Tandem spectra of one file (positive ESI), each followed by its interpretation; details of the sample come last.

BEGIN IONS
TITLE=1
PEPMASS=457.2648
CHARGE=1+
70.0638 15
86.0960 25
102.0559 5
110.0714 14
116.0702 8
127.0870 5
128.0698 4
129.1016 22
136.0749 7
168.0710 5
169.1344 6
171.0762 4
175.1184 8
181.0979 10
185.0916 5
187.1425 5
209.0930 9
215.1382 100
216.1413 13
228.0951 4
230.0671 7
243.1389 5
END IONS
Likely formula C21H36N4O7 ([M+H]+, ion C21H37N4O7+). Likely class: Polypeptides. RT = 2.9 min.
Peak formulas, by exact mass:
  70.0638 C4H8N+
  86.0960 C5H12N+
  110.0714 C5H8N3+
  116.0702 C5H10NO2+
  128.0698 C6H10NO2+
  129.1016 C6H13N2O+
  136.0749 C8H10NO+
  171.0762 C7H11N2O3+
  175.1184 C6H15N4O2+
  185.0916 C8H13N2O3+
  187.1425 C9H19N2O2+
  215.1382 C10H19N2O3+
  228.0951 C9H14N3O4+

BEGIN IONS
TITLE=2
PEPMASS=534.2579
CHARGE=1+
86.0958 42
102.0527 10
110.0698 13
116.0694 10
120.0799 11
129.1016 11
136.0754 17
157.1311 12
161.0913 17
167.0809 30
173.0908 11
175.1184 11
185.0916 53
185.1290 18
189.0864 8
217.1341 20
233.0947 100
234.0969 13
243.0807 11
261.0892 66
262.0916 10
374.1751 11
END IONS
Likely formula C22H39N5O8S ([M+H]+, ion C22H40N5O8S+). RT = 3.0 min.
Peak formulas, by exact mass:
  86.0958 C5H12N+
  110.0698 C5H8N3+
  116.0694 C5H10NO2+
  120.0799 C8H10N+
  129.1016 C6H13N2O+
  136.0754 C8H10NO+
  161.0913 C6H13N2O3+
  167.0809 C8H11N2O2+
  173.0908 C7H13N2O3+
  175.1184 C6H15N4O2+
  185.0916 C8H13N2O3+
  189.0864 C7H13N2O4+
  243.0807 C6H15N2O8+

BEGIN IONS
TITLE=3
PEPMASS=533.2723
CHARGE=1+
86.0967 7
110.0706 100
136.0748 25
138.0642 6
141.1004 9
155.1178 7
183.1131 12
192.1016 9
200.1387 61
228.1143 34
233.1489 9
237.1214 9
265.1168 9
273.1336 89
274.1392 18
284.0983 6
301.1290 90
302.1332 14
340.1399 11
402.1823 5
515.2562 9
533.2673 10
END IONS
Likely formula C25H36N6O7 ([M+H]+, ion C25H37N6O7+). Likely class: Polypeptides. RT = 2.8 min.
Ranked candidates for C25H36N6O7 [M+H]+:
  CC(C)CC(NC(=O)C(NC(=O)C(Cc1ccc(O)cc1)NC(=O)C(N)Cc1cnc[nH]1)C(C)O)C(=O)O (in silico) 7%
  CCC(C)C(NC(=O)C(NC(=O)C(Cc1ccc(O)cc1)NC(=O)C(N)Cc1cnc[nH]1)C(C)O)C(=O)O (in silico) 6%
  not listed 87%
Peak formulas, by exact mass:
  86.0967 C5H12N+
  110.0706 C5H8N3+
  136.0748 C8H10NO+
  155.1178 C8H15N2O+
  192.1016 C11H14NO2+
  200.1387 C9H18N3O2+
  228.1143 C15H16O2+•
  237.1214 C12H17N2O3+
  273.1336 C14H17N4O2+
  284.0983 C10H14N5O5+
  515.2562 C25H35N6O6+ loss of H2O
  533.2673 C25H37N6O7+ (precursor)

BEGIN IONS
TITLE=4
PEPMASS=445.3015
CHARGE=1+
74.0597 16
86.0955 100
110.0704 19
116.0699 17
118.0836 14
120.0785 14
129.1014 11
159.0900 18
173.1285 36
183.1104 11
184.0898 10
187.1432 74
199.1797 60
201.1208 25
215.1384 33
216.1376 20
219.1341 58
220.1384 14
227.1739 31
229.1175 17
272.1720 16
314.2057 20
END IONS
Likely formula C21H40N4O6 ([M+H]+, ion C21H41N4O6+). RT = 3.4 min.
Peak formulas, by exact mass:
  74.0597 C3H8NO+
  86.0955 C5H12N+
  110.0704 C5H8N3+
  116.0699 C5H10NO2+
  129.1014 C6H13N2O+
  159.0900 C10H11N2+
  173.1285 C8H17N2O2+
  187.1432 C9H19N2O2+
  199.1797 C11H23N2O+
  215.1384 C10H19N2O3+
  216.1376 C14H18NO+
  219.1341 C9H19N2O4+
  227.1739 C12H23N2O2+
  229.1175 C10H17N2O4+
  314.2057 C15H28N3O4+ loss of C6H13NO2

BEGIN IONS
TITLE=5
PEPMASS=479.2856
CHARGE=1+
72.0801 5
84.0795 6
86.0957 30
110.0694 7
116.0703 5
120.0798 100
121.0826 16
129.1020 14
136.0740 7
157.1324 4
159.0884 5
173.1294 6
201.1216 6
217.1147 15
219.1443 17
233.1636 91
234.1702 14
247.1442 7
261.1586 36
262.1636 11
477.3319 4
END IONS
Likely formula C24H38N4O6 ([M+H]+, ion C24H39N4O6+). RT = 3.4 min.
Peak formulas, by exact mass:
  72.0801 C4H10N+
  84.0795 C5H10N+
  86.0957 C5H12N+
  116.0703 C5H10NO2+
  120.0798 C8H10N+
  129.1020 C6H13N2O+
  136.0740 C8H10NO+
  157.1324 C8H17N2O+
  201.1216 C9H17N2O3+
  219.1443 C8H19N4O3+
  233.1636 C14H21N2O+
  234.1702 C14H22N2O+•
  247.1442 C14H19N2O2+
  261.1586 C15H21N2O2+

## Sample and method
Sample origin: Acinonyx jubatus
Acquired on: maXis
Run details: health: healthy; method: C18 positive ESI maXis; time: DAY 46; material: feces
Title: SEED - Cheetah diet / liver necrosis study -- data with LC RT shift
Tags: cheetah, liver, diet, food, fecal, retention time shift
